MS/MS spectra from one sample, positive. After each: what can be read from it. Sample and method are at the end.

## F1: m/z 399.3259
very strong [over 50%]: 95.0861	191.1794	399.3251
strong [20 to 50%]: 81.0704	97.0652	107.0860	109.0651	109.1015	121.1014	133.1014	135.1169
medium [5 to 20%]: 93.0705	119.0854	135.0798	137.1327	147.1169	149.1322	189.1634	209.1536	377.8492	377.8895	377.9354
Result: Likely formula C27H42O2 ([M+H]+, ion C27H43O2+). (p = 0.87). tR 367 s.
Possible structures for C27H42O2 [M+H]+ (probability): 3-oxocholest-4-en-26-al, CC(C=O)CCCC(C)C1CCC2C3CCC4=CC(=O)CCC4(C)C3CCC12C: 13% | Cholest-4-ene-3,24-dione, CC(C)C(=O)CCC(C)C1CCC2C3CCC4=CC(=O)CCC4(C)C3CCC12C: 7% | C=CC(C)(C)C(O)C(C)C1CCC2C3CCC4=CC(=O)CCC4(C)C3CCC12C: 4% | C=CC(C)CC(O)C(C)C1CCC2C3CCC4=CC(=O)CCC4(C)C3CCC12C: 4% | not listed: 72%
Fragment ions: 81.0704 = C6H9+ | 93.0705 = C7H9+ | 95.0861 = C7H11+ | 97.0652 = C6H9O+ | 107.0860 = C8H11+ | 109.0651 = C7H9O+ | 109.1015 = C8H13+ | 119.0854 = C9H11+ | 135.1169 = C10H15+ | 137.1327 = C10H17+ | 147.1169 = C11H15+ | 149.1322 = C11H17+ | 191.1794 = C14H23+ | 209.1536 = C13H21O2+ | 399.3251 = precursor

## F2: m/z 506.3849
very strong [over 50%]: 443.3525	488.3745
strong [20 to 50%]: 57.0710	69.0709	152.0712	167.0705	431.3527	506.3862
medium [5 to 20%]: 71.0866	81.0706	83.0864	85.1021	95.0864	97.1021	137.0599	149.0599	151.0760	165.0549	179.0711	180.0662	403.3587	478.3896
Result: Likely formula C30H51NO5 ([M+H]+, ion C30H52NO5+). (p = 0.81). tR 371 s.
Fragment ions: 57.0710 = C4H9+ | 69.0709 = C5H9+ | 71.0866 = C5H11+ | 81.0706 = C6H9+ | 83.0864 = C6H11+ | 85.1021 = C6H13+ | 95.0864 = C7H11+ | 97.1021 = C7H13+ | 137.0599 = C8H9O2+ | 149.0599 = C9H9O2+ | 151.0760 = C9H11O2+ | 152.0712 = C8H10NO2+ | 165.0549 = C9H9O3+ | 167.0705 = C9H11O3+ | 179.0711 = C10H11O3+ | 180.0662 = C9H10NO3+ | 403.3587 = C27H47O2+ | 431.3527 = C28H47O3+ (loss of C2H5NO2) | 443.3525 = C29H47O3+ (loss of CH5NO2) | 478.3896 = C29H52NO4+ (loss of CO) | 488.3745 = C30H50NO4+ (loss of H2O) | 506.3862 = precursor

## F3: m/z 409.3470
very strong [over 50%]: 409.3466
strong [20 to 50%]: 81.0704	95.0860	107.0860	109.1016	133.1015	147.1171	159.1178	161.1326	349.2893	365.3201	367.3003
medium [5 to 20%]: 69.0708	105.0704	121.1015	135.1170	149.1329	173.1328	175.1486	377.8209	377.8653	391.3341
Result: Composition C29H45O+; not identified further. (p = 0.99). tR 376 s.
Fragment ions: 69.0708 = C5H9+ | 81.0704 = C6H9+ | 95.0860 = C7H11+ | 105.0704 = C8H9+ | 107.0860 = C8H11+ | 109.1016 = C8H13+ | 135.1170 = C10H15+ | 147.1171 = C11H15+ | 149.1329 = C11H17+ | 159.1178 = C12H15+ | 161.1326 = C12H17+ | 173.1328 = C13H17+ | 175.1486 = C13H19+ | 349.2893 = C26H37+ (loss of C3H8O) | 365.3201 = C27H41+ (loss of C2H4O) | 367.3003 = C26H39O+ (loss of C3H6) | 409.3466 = precursor

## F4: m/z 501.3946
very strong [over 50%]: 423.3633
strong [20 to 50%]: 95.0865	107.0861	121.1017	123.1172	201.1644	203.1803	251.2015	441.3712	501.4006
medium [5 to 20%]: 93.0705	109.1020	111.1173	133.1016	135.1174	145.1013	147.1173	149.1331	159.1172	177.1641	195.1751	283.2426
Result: Composition C32H53O4+; not identified further. (p = 1.00). tR 378 s.
Fragment ions: 93.0705 = C7H9+ | 95.0865 = C7H11+ | 107.0861 = C8H11+ | 109.1020 = C8H13+ | 111.1173 = C8H15+ | 123.1172 = C9H15+ | 135.1174 = C10H15+ | 145.1013 = C11H13+ | 147.1173 = C11H15+ | 149.1331 = C11H17+ | 159.1172 = C12H15+ | 177.1641 = C13H21+ | 195.1751 = C13H23O+ | 201.1644 = C15H21+ | 203.1803 = C15H23+ | 251.2015 = C16H27O2+ | 283.2426 = C21H31+ | 423.3633 = C30H47O+ (loss of C2H6O3) | 501.4006 = precursor

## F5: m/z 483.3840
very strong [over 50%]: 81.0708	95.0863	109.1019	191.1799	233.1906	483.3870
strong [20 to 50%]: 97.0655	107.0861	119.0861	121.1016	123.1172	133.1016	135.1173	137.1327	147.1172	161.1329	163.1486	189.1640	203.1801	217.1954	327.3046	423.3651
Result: Likely formula C32H50O3 ([M+H]+, ion C32H51O3+). (p = 0.96). tR 378 s.
Fragment ions: 81.0708 = C6H9+ | 95.0863 = C7H11+ | 97.0655 = C6H9O+ | 107.0861 = C8H11+ | 109.1019 = C8H13+ | 119.0861 = C9H11+ | 123.1172 = C9H15+ | 135.1173 = C10H15+ | 137.1327 = C10H17+ | 147.1172 = C11H15+ | 161.1329 = C12H17+ | 163.1486 = C12H19+ | 189.1640 = C14H21+ | 191.1799 = C14H23+ | 203.1801 = C15H23+ | 217.1954 = C16H25+ | 233.1906 = C16H25O+ | 327.3046 = C24H39+ | 423.3651 = C30H47O+ (loss of C2H4O2) | 483.3870 = precursor

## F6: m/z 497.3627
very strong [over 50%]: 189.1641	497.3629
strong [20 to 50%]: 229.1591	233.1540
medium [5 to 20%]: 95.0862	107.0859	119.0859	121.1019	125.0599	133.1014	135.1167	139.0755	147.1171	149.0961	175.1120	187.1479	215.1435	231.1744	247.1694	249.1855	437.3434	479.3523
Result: Composition C32H49O4+; not identified further. (p = 1.00). tR 380 s.
Fragment ions: 95.0862 = C7H11+ | 107.0859 = C8H11+ | 119.0859 = C9H11+ | 125.0599 = C7H9O2+ | 135.1167 = C10H15+ | 139.0755 = C8H11O2+ | 147.1171 = C11H15+ | 149.0961 = C10H13O+ | 175.1120 = C12H15O+ | 187.1479 = C14H19+ | 189.1641 = C14H21+ | 215.1435 = C15H19O+ | 229.1591 = C16H21O+ | 231.1744 = C16H23O+ | 233.1540 = C15H21O2+ | 247.1694 = C16H23O2+ | 249.1855 = C16H25O2+ | 437.3434 = C30H45O2+ (loss of C2H4O2) | 479.3523 = C32H47O3+ (loss of H2O) | 497.3629 = precursor

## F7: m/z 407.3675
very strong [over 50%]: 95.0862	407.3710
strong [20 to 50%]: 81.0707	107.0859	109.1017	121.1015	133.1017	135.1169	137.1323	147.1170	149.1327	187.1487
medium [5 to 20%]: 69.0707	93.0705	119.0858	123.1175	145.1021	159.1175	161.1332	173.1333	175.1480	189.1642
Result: Composition C30H47+; not identified further. (p = 0.97). tR 383 s.
Fragment ions: 69.0707 = C5H9+ | 81.0707 = C6H9+ | 93.0705 = C7H9+ | 95.0862 = C7H11+ | 107.0859 = C8H11+ | 109.1017 = C8H13+ | 119.0858 = C9H11+ | 123.1175 = C9H15+ | 135.1169 = C10H15+ | 137.1323 = C10H17+ | 145.1021 = C11H13+ | 147.1170 = C11H15+ | 149.1327 = C11H17+ | 159.1175 = C12H15+ | 161.1332 = C12H17+ | 173.1333 = C13H17+ | 175.1480 = C13H19+ | 187.1487 = C14H19+ | 189.1642 = C14H21+ | 407.3710 = precursor

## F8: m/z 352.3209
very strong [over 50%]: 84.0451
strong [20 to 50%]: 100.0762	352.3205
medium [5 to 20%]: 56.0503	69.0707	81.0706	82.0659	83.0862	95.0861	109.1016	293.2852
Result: Composition C22H42NO2+; not identified further. (p = 0.98). tR 388 s.
Fragment ions: 56.0503 = C3H6N+ | 69.0707 = C5H9+ | 81.0706 = C6H9+ | 82.0659 = C5H8N+ | 83.0862 = C6H11+ | 84.0451 = C4H6NO+ | 95.0861 = C7H11+ | 100.0762 = C5H10NO+ | 109.1016 = C8H13+ | 293.2852 = C20H37O+ (loss of C2H5NO) | 352.3205 = precursor

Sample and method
Sample origin: Marsdenia verrucosa
MS platform: Q Exactive
Preparation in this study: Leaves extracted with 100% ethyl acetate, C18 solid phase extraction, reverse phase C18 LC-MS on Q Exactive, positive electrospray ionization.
Sample: material: leaves; method: Q Exactive, reverse phase C18, ESI positive; extract: ethyl acetate (100%)
Data set: sdiv ecometabolomics toydataset
Accession: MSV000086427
